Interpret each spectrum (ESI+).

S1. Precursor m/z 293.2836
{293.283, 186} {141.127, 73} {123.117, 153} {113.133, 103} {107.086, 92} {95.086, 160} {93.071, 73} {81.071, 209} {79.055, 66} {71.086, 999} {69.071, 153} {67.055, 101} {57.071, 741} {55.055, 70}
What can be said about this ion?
Composition C20H37O+; not identified further. (p = 0.98). Energy setting: 27.5.
Peak assignments: 293.283 C20H37O+ precursor; 141.127 C9H17O+; 123.117 C9H15+; 113.133 C8H17+; 107.086 C8H11+; 95.086 C7H11+; 93.071 C7H9+; 81.071 C6H9+; 79.055 C6H7+; 71.086 C5H11+; 69.071 C5H9+; 67.055 C5H7+; 57.071 C4H9+; 55.055 C4H7+

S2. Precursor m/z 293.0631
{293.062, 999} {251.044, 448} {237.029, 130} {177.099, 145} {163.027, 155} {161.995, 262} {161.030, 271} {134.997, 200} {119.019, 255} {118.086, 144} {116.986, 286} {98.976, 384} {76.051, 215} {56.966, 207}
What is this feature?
No annotation. Energy setting: 27.5.

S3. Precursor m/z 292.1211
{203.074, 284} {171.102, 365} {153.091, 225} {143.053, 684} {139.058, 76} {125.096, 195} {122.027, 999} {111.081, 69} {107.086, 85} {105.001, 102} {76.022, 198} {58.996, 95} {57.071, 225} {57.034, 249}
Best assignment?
C12H22NO5S+; most likely C12H21NO5S as [M+H]+. No structure assigned. Class: Carboxylic acids and derivatives. (p = 0.97). Energy setting: 27.5.
Peak assignments: 203.074 C9H15O3S+ (loss of C3H7NO2); 171.102 C9H15O3+; 153.091 C9H13O2+; 143.053 C7H11OS+; 139.058 C8H11S+; 125.096 C8H13O+; 122.027 C3H8NO2S+; 111.081 C7H11O+; 107.086 C8H11+; 105.001 C3H5O2S+; 76.022 C2H6NS+; 58.996 C2H3S+; 57.071 C4H9+; 57.034 C3H5O+

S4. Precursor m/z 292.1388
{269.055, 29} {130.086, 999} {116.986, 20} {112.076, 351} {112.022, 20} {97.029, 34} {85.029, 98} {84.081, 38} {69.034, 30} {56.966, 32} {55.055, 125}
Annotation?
C12H22NO7+; most likely C12H21NO7 as [M+H]+. No structure assigned. Class: Organooxygen compounds. (p = 0.97). Energy setting: 27.5.
Peak assignments: 130.086 C6H12NO2+; 112.076 C6H10NO+; 85.029 C4H5O2+; 55.055 C4H7+

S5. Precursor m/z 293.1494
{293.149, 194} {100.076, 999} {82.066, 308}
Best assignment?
C15H21N2O4+; most likely C15H20N2O4 as [M+H]+. No structure assigned. (p = 0.98). Energy setting: 27.5.
Candidates for C15H20N2O4 [M+H]+, with the chance of each: 0.23 CN1CC(O)CC1C(=O)NC(Cc1ccccc1)C(=O)O (in silico); 0.77 not listed
Peak assignments: 293.149 C15H21N2O4+ precursor; 100.076 C5H10NO+; 82.066 C5H8N+

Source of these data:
Study organism: Indigofera bungeana
Instrument: Q Exactive
Title: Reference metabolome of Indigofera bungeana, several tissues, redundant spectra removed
